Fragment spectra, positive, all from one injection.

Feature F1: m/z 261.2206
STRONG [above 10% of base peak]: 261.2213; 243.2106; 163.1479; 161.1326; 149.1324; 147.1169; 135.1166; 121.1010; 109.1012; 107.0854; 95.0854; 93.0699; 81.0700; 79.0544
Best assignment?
Ion formula C18H29O+; adduct and structure open. (p = 1.00). It comes off at 4.8 min.
Annotated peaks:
261.2213 precursor
243.2106 C18H27+ (loss of H2O)
163.1479 C12H19+ (loss of C6H10O)
161.1326 C12H17+ (loss of C6H12O)
149.1324 C11H17+ (loss of C7H12O)
147.1169 C11H15+ (loss of C7H14O)
135.1166 C10H15+ (loss of C8H14O)
121.1010 C9H13+ (loss of C9H16O)
109.1012 C8H13+ (loss of C10H16O)
107.0854 C8H11+ (loss of C10H18O)
95.0854 C7H11+ (loss of C11H18O)
93.0699 C7H9+ (loss of C11H20O)
81.0700 C6H9+ (loss of C12H20O)
79.0544 C6H7+ (loss of C12H22O)

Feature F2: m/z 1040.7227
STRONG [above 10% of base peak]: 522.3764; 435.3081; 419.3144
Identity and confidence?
Not annotated. It comes off at 5.5 min.

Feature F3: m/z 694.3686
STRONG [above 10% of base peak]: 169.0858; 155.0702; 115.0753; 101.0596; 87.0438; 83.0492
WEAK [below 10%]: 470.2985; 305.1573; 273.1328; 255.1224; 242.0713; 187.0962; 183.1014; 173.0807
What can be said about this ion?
Likely formula C32H52O15 ([M+NH4]+, ion C32H56NO15+). Class: Carboxylic acids and derivatives. (p = 0.97). It comes off at 5.0 min.
Annotated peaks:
273.1328 C13H21O6+
255.1224 C13H19O5+
187.0962 C9H15O4+
183.1014 C10H15O3+
173.0807 C8H13O4+
169.0858 C9H13O3+
155.0702 C8H11O3+
115.0753 C6H11O2+
101.0596 C5H9O2+
87.0438 C4H7O2+
83.0492 C5H7O+

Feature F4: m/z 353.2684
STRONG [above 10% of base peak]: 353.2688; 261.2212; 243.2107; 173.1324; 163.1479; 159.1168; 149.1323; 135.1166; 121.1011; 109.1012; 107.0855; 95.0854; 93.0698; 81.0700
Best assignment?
Ion formula C21H37O4+; adduct and structure open. Class: Fatty Acyls. (p = 1.00). It comes off at 4.8 min.
Annotated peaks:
353.2688 precursor
261.2212 C18H29O+ (loss of C3H8O3)
243.2107 C18H27+ (loss of C3H10O4)
173.1324 C13H17+ (loss of C8H20O4)
163.1479 C12H19+ (loss of C9H18O4)
159.1168 C12H15+ (loss of C9H22O4)
149.1323 C11H17+
135.1166 C10H15+
121.1011 C9H13+
109.1012 C8H13+
107.0855 C8H11+
95.0854 C7H11+
93.0698 C7H9+
81.0700 C6H9+

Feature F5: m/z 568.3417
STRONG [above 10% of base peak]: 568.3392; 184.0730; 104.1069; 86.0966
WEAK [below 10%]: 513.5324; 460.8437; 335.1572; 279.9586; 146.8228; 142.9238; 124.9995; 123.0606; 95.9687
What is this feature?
Level 3: LPC 22:6 | C30H50NO7P | [M+H]+. The chain is known only by its carbons and double bonds. It comes off at 4.8 min.
Annotated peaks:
568.3392 precursor
184.0730 C5H15NO4P+
124.9995 C2H6O4P+
104.1069 C5H14NO+
86.0966 C5H12N+

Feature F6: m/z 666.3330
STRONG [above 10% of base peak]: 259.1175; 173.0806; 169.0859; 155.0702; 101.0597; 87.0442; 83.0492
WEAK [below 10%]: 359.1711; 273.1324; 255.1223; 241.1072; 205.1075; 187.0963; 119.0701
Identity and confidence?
Likely formula C30H48O15 ([M+NH4]+, ion C30H52NO15+). Class: Carboxylic acids and derivatives. (p = 0.97). It comes off at 4.6 min.
Annotated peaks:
359.1711 C17H27O8+
273.1324 C13H21O6+
259.1175 C12H19O6+
255.1223 C13H19O5+
241.1072 C12H17O5+
205.1075 C9H17O5+
187.0963 C9H15O4+
173.0806 C8H13O4+
169.0859 C9H13O3+
155.0702 C8H11O3+
119.0701 C5H11O3+
101.0597 C5H9O2+
87.0442 C4H7O2+
83.0492 C5H7O+

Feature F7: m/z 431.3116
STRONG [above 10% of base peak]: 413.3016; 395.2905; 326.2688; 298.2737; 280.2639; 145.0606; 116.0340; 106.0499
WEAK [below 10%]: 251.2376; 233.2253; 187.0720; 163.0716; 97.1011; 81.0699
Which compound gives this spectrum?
Likely formula C22H42N2O6 ([M+H]+, ion C22H43N2O6+). (p = 0.99). It comes off at 5.0 min.
Annotated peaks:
413.3016 C22H41N2O5+ (loss of H2O)
395.2905 C22H39N2O4+ (loss of 2 H2O)
326.2688 C19H36NO3+ (loss of C3H7NO3)
298.2737 C18H36NO2+ (loss of C4H7NO4)
280.2639 C18H34NO+ (loss of C4H9NO5)
251.2376 C17H31O+ (loss of C5H12N2O5)
233.2253 C17H29+ (loss of C5H14N2O6)
187.0720 C7H11N2O4+
163.0716 C5H11N2O4+
145.0606 C5H9N2O3+
116.0340 C4H6NO3+
106.0499 C3H8NO3+
97.1011 C7H13+
81.0699 C6H9+
Structure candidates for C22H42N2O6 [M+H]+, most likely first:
0.30 N-3-hydroxy-13-methyl-hexadecanoyl glycyl-serine, CC(C)CCCCCCCCCCCC(O)CC(=O)NCC(=O)NC(CO)C(=O)O
0.03 CCCCCCCCCCCCCCC(O)CC(=O)NCC(=O)NC(CO)C(=O)O (in silico)
0.03 CCCC(C)CCCCCCCCCC(O)CC(=O)NCC(=O)NC(CO)C(=O)O
0.64 something else

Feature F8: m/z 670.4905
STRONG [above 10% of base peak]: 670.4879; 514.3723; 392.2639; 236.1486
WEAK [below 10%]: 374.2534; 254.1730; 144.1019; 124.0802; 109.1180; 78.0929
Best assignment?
Unassigned. It comes off at 5.1 min.

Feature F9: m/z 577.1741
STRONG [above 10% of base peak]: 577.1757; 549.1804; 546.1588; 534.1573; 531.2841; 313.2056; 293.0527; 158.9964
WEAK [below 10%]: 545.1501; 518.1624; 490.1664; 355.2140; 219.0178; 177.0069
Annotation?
Unassigned. It comes off at 5.4 min.

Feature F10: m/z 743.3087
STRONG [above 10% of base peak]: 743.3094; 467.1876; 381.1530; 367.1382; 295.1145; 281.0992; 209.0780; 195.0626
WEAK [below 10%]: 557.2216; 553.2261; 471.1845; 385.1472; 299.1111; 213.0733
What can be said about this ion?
Likely formula C33H52O17 ([M+Na]+, ion C33H52NaO17+). Class: Carboxylic acids and derivatives. (p = 0.99). It comes off at 4.7 min.
Annotated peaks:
743.3094 precursor
467.1876 C21H32NaO10+
385.1472 C16H26NaO9+
367.1382 C18H23O8+
299.1111 C12H20NaO7+
295.1145 C13H20NaO6+
281.0992 C12H18NaO6+
213.0733 C8H14NaO5+
209.0780 C9H14NaO4+
195.0626 C8H12NaO4+
Structure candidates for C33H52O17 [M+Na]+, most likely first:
0.16 COC(=O)CC(C)OC(=O)CC(C)OC(=O)CC(C)OC(=O)CC(C)OC(=O)CC(C)OC(=O)CC(C)OC(=O)CC(C)OC(=O)CC(C)O (in silico)
0.84 something else

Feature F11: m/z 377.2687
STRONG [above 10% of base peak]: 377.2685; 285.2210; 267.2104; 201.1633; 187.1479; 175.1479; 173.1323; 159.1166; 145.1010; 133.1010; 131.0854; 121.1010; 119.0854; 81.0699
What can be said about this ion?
Ion formula C23H37O4+; adduct and structure open. (p = 1.00). It comes off at 4.8 min.
Annotated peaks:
377.2685 precursor
285.2210 C20H29O+ (loss of C3H8O3)
267.2104 C20H27+ (loss of C3H10O4)
201.1633 C15H21+ (loss of C8H16O4)
187.1479 C14H19+ (loss of C9H18O4)
175.1479 C13H19+
173.1323 C13H17+
159.1166 C12H15+
145.1010 C11H13+
133.1010 C10H13+
131.0854 C10H11+
121.1010 C9H13+
119.0854 C9H11+
81.0699 C6H9+

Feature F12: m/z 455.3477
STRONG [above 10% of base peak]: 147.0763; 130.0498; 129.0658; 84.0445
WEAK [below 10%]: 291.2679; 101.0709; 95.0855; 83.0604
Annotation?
Likely formula C25H46N2O5 ([M+H]+, ion C25H47N2O5+). Class: Carboxylic acids and derivatives. (p = 0.92). It comes off at 5.5 min.
Annotated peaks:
291.2679 C20H35O+ (loss of C5H12N2O4)
147.0763 C5H11N2O3+
130.0498 C5H8NO3+
129.0658 C5H9N2O2+
101.0709 C4H9N2O+
95.0855 C7H11+
84.0445 C4H6NO+
83.0604 C4H7N2+

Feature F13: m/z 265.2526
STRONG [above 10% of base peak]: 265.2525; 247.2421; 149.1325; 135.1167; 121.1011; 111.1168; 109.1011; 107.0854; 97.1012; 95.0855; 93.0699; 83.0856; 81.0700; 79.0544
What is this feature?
Ion formula C18H33O+; adduct and structure open. Class: Fatty Acyls. (p = 1.00). It comes off at 5.5 min.
Annotated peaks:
265.2525 precursor
247.2421 C18H31+ (loss of H2O)
149.1325 C11H17+ (loss of C7H16O)
135.1167 C10H15+ (loss of C8H18O)
121.1011 C9H13+ (loss of C9H20O)
111.1168 C8H15+ (loss of C10H18O)
109.1011 C8H13+ (loss of C10H20O)
107.0854 C8H11+ (loss of C10H22O)
97.1012 C7H13+ (loss of C11H20O)
95.0855 C7H11+ (loss of C11H22O)
93.0699 C7H9+ (loss of C11H24O)
83.0856 C6H11+ (loss of C12H22O)
81.0700 C6H9+ (loss of C12H24O)
79.0544 C6H7+ (loss of C12H26O)

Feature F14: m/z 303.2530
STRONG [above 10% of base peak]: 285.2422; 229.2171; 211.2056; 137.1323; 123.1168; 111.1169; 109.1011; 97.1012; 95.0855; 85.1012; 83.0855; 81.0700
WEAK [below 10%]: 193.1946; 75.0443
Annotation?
C17H34O4, [M+H]+: MG 14:0 or an isomer (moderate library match). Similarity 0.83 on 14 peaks. It comes off at 4.7 min.
Annotated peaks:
285.2422 C17H33O3+ (loss of H2O)
229.2171 C14H29O2+ (loss of C3H6O2)
211.2056 C14H27O+ (loss of C3H8O3)
193.1946 C14H25+ (loss of C3H10O4)
137.1323 C10H17+ (loss of C7H18O4)
123.1168 C9H15+ (loss of C8H20O4)
111.1169 C8H15+ (loss of C9H20O4)
109.1011 C8H13+ (loss of C9H22O4)
97.1012 C7H13+
95.0855 C7H11+
85.1012 C6H13+
83.0855 C6H11+
81.0700 C6H9+
75.0443 C3H7O2+

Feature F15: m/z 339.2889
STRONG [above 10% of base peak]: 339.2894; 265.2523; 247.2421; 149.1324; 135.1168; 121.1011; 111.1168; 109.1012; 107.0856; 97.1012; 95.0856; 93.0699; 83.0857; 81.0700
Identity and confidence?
Ion formula C21H39O3+; adduct and structure open. (p = 1.00). It comes off at 5.5 min.
Annotated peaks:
339.2894 precursor
265.2523 C18H33O+ (loss of C3H6O2)
247.2421 C18H31+ (loss of C3H8O3)
149.1324 C11H17+ (loss of C10H22O3)
135.1168 C10H15+
121.1011 C9H13+
111.1168 C8H15+
109.1012 C8H13+
107.0856 C8H11+
97.1012 C7H13+
95.0856 C7H11+
93.0699 C7H9+
83.0857 C6H11+
81.0700 C6H9+

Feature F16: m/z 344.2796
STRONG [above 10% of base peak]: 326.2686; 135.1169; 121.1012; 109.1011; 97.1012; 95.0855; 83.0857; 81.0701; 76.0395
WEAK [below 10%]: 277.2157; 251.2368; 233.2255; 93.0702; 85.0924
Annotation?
Ion formula C19H38NO4+; adduct and structure open. Class: Carboxylic acids and derivatives. (p = 1.00). It comes off at 5.5 min.
Annotated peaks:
326.2686 C19H36NO3+ (loss of H2O)
277.2157 C18H29O2+ (loss of CH9NO2)
251.2368 C17H31O+ (loss of C2H7NO3)
233.2255 C17H29+ (loss of C2H9NO4)
135.1169 C10H15+
121.1012 C9H13+
109.1011 C8H13+
97.1012 C7H13+
95.0855 C7H11+
93.0702 C7H9+
83.0857 C6H11+
81.0701 C6H9+
76.0395 C2H6NO2+

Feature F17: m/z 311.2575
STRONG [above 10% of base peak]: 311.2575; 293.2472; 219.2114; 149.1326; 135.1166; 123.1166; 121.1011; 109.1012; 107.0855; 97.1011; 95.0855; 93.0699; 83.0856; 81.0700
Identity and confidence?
Ion formula C19H35O3+; adduct and structure open. Class: Glycerolipids. (p = 1.00). It comes off at 4.8 min.
Annotated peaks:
311.2575 precursor
293.2472 C19H33O2+ (loss of H2O)
219.2114 C16H27+ (loss of C3H8O3)
149.1326 C11H17+ (loss of C8H18O3)
135.1166 C10H15+ (loss of C9H20O3)
123.1166 C9H15+ (loss of C10H20O3)
121.1011 C9H13+ (loss of C10H22O3)
109.1012 C8H13+
107.0855 C8H11+
97.1011 C7H13+
95.0855 C7H11+
93.0699 C7H9+
83.0856 C6H11+
81.0700 C6H9+

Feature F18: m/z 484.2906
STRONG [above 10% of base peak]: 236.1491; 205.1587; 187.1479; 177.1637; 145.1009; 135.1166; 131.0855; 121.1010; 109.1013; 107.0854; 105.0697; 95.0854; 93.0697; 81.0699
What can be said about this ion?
Ion formula C25H42NO8+; adduct and structure open. (p = 0.96). It comes off at 4.8 min.
Annotated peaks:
236.1491 C10H22NO5+
205.1587 C14H21O+
187.1479 C14H19+
177.1637 C13H21+
145.1009 C11H13+
135.1166 C10H15+
131.0855 C10H11+
121.1010 C9H13+
109.1013 C8H13+
107.0854 C8H11+
105.0697 C8H9+
95.0854 C7H11+
93.0697 C7H9+
81.0699 C6H9+

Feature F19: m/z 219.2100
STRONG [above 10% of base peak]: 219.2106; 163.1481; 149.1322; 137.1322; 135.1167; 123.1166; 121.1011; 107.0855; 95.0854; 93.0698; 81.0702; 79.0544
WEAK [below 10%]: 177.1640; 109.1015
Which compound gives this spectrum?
Ion formula C16H27+; adduct and structure open. May be an in-source fragment. (p = 1.00). It comes off at 4.9 min.
Annotated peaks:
219.2106 precursor
177.1640 C13H21+ (loss of C3H6)
163.1481 C12H19+ (loss of C4H8)
149.1322 C11H17+ (loss of C5H10)
137.1322 C10H17+ (loss of C6H10)
135.1167 C10H15+ (loss of C6H12)
123.1166 C9H15+ (loss of C7H12)
121.1011 C9H13+ (loss of C7H14)
109.1015 C8H13+ (loss of C8H14)
107.0855 C8H11+ (loss of C8H16)
95.0854 C7H11+ (loss of C9H16)
93.0698 C7H9+ (loss of C9H18)
81.0702 C6H9+ (loss of C10H18)
79.0544 C6H7+ (loss of C10H20)

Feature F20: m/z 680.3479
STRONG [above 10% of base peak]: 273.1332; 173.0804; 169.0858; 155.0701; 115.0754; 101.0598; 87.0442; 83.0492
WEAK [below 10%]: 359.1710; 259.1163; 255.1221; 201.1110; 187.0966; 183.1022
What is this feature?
Likely formula C31H50O15 ([M+NH4]+, ion C31H54NO15+). (p = 0.98). It comes off at 4.8 min.
Annotated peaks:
359.1710 C17H27O8+
273.1332 C13H21O6+
255.1221 C13H19O5+
187.0966 C9H15O4+
183.1022 C10H15O3+
173.0804 C8H13O4+
169.0858 C9H13O3+
155.0701 C8H11O3+
115.0754 C6H11O2+
101.0598 C5H9O2+
87.0442 C4H7O2+
83.0492 C5H7O+

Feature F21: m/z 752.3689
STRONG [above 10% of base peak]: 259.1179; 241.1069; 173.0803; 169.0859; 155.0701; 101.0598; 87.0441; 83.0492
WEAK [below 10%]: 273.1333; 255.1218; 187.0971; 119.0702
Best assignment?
Likely formula C34H54O17 ([M+NH4]+, ion C34H58NO17+). (p = 0.93). It comes off at 4.8 min.
Annotated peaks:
273.1333 C13H21O6+
259.1179 C12H19O6+
255.1218 C13H19O5+
241.1069 C12H17O5+
187.0971 C9H15O4+
173.0803 C8H13O4+
169.0859 C9H13O3+
155.0701 C8H11O3+
119.0702 C5H11O3+
101.0598 C5H9O2+
87.0441 C4H7O2+
83.0492 C5H7O+
Structure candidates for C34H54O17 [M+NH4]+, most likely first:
0.10 CCOC(=O)CC(C)OC(=O)CC(C)OC(=O)CC(C)OC(=O)CC(C)OC(=O)CC(C)OC(=O)CC(C)OC(=O)CC(C)OC(=O)CC(C)O (in silico)
0.90 something else

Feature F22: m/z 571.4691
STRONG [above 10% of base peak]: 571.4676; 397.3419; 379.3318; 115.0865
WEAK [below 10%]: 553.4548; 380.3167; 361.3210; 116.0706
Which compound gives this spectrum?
Likely formula C32H62N2O6 ([M+H]+, ion C32H63N2O6+). Class: Carboxylic acids and derivatives. (p = 0.99). It comes off at 5.5 min.
Annotated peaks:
571.4676 precursor
397.3419 C23H45N2O3+ (loss of C9H18O3)
380.3167 C23H42NO3+ (loss of C9H21NO3)
379.3318 C23H43N2O2+ (loss of C9H20O4)
116.0706 C5H10NO2+
115.0865 C5H11N2O+

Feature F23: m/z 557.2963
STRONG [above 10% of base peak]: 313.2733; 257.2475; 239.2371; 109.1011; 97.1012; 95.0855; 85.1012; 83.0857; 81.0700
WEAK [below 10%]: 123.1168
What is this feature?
Likely formula C25H48O11S ([M+H]+, ion C25H49O11S+). Class: Glycerolipids. (p = 0.95). It comes off at 4.8 min.
Annotated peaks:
313.2733 C19H37O3+
257.2475 C16H33O2+
239.2371 C16H31O+
123.1168 C9H15+
109.1011 C8H13+
97.1012 C7H13+
95.0855 C7H11+
85.1012 C6H13+
83.0857 C6H11+
81.0700 C6H9+

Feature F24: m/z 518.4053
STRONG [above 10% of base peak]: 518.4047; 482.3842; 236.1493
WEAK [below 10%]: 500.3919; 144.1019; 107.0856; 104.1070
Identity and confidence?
C28H56NO7+ fits the precursor and fragments; [M+H]+ of C28H55NO7. Structure not assigned. It comes off at 5.2 min.
Annotated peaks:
518.4047 precursor
482.3842 C28H52NO5+ (loss of 2 H2O)
236.1493 C10H22NO5+
144.1019 C7H14NO2+
107.0856 C8H11+
104.1070 C5H14NO+

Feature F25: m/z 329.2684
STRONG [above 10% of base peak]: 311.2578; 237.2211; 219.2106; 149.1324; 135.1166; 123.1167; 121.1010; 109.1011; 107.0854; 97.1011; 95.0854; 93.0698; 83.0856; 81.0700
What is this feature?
Ion formula C19H37O4+; adduct and structure open. Class: Glycerolipids. (p = 1.00). It comes off at 4.9 min.
Annotated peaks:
311.2578 C19H35O3+ (loss of H2O)
237.2211 C16H29O+ (loss of C3H8O3)
219.2106 C16H27+ (loss of C3H10O4)
149.1324 C11H17+ (loss of C8H20O4)
135.1166 C10H15+ (loss of C9H22O4)
123.1167 C9H15+
121.1010 C9H13+
109.1011 C8H13+
107.0854 C8H11+
97.1011 C7H13+
95.0854 C7H11+
93.0698 C7H9+
83.0856 C6H11+
81.0700 C6H9+

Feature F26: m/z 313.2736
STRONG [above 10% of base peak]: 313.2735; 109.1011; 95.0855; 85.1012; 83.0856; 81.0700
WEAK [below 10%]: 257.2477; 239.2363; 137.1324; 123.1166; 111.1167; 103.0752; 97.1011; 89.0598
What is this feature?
Ion formula C19H37O3+; adduct and structure open. Class: Glycerolipids. (p = 1.00). It comes off at 5.3 min.
Annotated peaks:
313.2735 precursor
257.2477 C16H33O2+ (loss of C3H4O)
239.2363 C16H31O+ (loss of C3H6O2)
137.1324 C10H17+ (loss of C9H20O3)
123.1166 C9H15+ (loss of C10H22O3)
111.1167 C8H15+
109.1011 C8H13+
103.0752 C5H11O2+
97.1011 C7H13+
95.0855 C7H11+
85.1012 C6H13+
83.0856 C6H11+
81.0700 C6H9+

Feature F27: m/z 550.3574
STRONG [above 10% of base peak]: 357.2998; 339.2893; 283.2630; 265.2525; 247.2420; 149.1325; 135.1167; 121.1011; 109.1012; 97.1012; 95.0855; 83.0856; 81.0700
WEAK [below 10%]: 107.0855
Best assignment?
Likely formula C27H48O10 ([M+NH4]+, ion C27H52NO10+). (p = 0.99). It comes off at 5.5 min.
Annotated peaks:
357.2998 C21H41O4+ (loss of C6H11NO6)
339.2893 C21H39O3+
283.2630 C18H35O2+
265.2525 C18H33O+
247.2420 C18H31+
149.1325 C11H17+
135.1167 C10H15+
121.1011 C9H13+
109.1012 C8H13+
107.0855 C8H11+
97.1012 C7H13+
95.0855 C7H11+
83.0856 C6H11+
81.0700 C6H9+
Structure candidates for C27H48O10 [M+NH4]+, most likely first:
0.06 CCCCCCCCC=CCCCCCCCC(=O)OCC(O)COC1OC(C(=O)O)C(O)C(O)C1O (in silico)
0.06 CCCCCCCCC=CCCCCCCCC(=O)OCC(CO)OC1OC(C(=O)O)C(O)C(O)C1O (in silico)
0.88 something else

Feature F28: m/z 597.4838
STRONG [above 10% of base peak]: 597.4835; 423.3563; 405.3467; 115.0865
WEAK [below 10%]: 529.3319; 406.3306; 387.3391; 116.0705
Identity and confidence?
Likely formula C34H64N2O6 ([M+H]+, ion C34H65N2O6+). Class: Carboxylic acids and derivatives. (p = 0.96). It comes off at 5.6 min.
Annotated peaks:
597.4835 precursor
423.3563 C25H47N2O3+ (loss of C9H18O3)
406.3306 C25H44NO3+ (loss of C9H21NO3)
405.3467 C25H45N2O2+ (loss of C9H20O4)
116.0705 C5H10NO2+
115.0865 C5H11N2O+

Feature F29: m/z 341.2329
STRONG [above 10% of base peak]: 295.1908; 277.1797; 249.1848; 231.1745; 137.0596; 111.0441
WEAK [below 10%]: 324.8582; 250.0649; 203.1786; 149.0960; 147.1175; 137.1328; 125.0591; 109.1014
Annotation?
Likely formula C19H32O5 ([M+H]+, ion C19H33O5+). (p = 0.95). It comes off at 5.6 min.
Annotated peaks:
295.1908 C17H27O4+ (loss of C2H6O)
277.1797 C17H25O3+ (loss of C2H8O2)
249.1848 C16H25O2+ (loss of C3H8O3)
231.1745 C16H23O+ (loss of C3H10O4)
203.1786 C15H23+ (loss of C4H10O5)
149.0960 C10H13O+ (loss of C9H20O4)
147.1175 C11H15+ (loss of C8H18O5)
137.1328 C10H17+
137.0596 C8H9O2+
125.0591 C7H9O2+
111.0441 C6H7O2+
109.1014 C8H13+
Structure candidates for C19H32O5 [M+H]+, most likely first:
0.26 COC(=O)CCCCCCCCCCC1(OC)OC(=O)C(C)=C1C
0.03 CCOC(=O)CCCCCCCCCCC1(O)OC(=O)C(C)=C1C (in silico)
0.71 something else

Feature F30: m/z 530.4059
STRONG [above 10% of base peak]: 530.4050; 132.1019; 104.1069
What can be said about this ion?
Ion formula C29H56NO7+; adduct and structure open. (p = 0.99). It comes off at 5.7 min.
Annotated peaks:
530.4050 precursor
132.1019 C6H14NO2+
104.1069 C5H14NO+
Structure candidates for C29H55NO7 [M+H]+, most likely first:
0.25 CCCCCCCCCC=CCCCCCCCC(=O)OCC(O)COC(OCC[N+](C)(C)C)C(=O)[O-]
0.75 something else

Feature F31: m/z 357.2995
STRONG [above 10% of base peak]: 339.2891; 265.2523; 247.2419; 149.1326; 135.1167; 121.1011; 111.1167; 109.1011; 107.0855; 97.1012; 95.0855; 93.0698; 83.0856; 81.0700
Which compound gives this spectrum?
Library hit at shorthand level: MG 18:1 | C21H40O4 | [M+H]+. Double-bond position and branching are not determined. It comes off at 5.5 min.
Annotated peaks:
339.2891 C21H39O3+ (loss of H2O)
265.2523 C18H33O+ (loss of C3H8O3)
247.2419 C18H31+ (loss of C3H10O4)
149.1326 C11H17+
135.1167 C10H15+
121.1011 C9H13+
111.1167 C8H15+
109.1011 C8H13+
107.0855 C8H11+
97.1012 C7H13+
95.0855 C7H11+
93.0698 C7H9+
83.0856 C6H11+
81.0700 C6H9+

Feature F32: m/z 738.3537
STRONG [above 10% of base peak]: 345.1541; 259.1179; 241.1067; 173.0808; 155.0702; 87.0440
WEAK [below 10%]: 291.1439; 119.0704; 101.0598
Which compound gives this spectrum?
Likely formula C33H52O17 ([M+NH4]+, ion C33H56NO17+). Class: Carboxylic acids and derivatives. (p = 0.97). It comes off at 4.7 min.
Annotated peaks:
345.1541 C16H25O8+
291.1439 C13H23O7+
259.1179 C12H19O6+
241.1067 C12H17O5+
173.0808 C8H13O4+
155.0702 C8H11O3+
119.0704 C5H11O3+
101.0598 C5H9O2+
87.0440 C4H7O2+
Structure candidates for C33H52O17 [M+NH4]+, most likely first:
0.19 COC(=O)CC(C)OC(=O)CC(C)OC(=O)CC(C)OC(=O)CC(C)OC(=O)CC(C)OC(=O)CC(C)OC(=O)CC(C)OC(=O)CC(C)O (in silico)
0.81 something else

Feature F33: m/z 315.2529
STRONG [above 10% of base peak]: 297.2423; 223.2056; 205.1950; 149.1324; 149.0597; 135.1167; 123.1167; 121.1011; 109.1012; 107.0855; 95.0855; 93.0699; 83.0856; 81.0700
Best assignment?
Ion formula C18H35O4+; adduct and structure open. Class: Glycerolipids. (p = 1.00). It comes off at 4.7 min.
Annotated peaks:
297.2423 C18H33O3+ (loss of H2O)
223.2056 C15H27O+ (loss of C3H8O3)
205.1950 C15H25+ (loss of C3H10O4)
149.1324 C11H17+ (loss of C7H18O4)
135.1167 C10H15+ (loss of C8H20O4)
123.1167 C9H15+ (loss of C9H20O4)
121.1011 C9H13+ (loss of C9H22O4)
109.1012 C8H13+
107.0855 C8H11+
95.0855 C7H11+
93.0699 C7H9+
83.0856 C6H11+
81.0700 C6H9+

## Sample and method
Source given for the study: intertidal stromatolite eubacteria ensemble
Mass spectrometer: Q Exactive
Preparation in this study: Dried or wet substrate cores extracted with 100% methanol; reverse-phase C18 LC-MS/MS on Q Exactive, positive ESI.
Sample: extract: methanol (100%); method: C18 reverse phase, positive ESI, Q Exactive; core depth: top; material: stromatolite substrate core
Study: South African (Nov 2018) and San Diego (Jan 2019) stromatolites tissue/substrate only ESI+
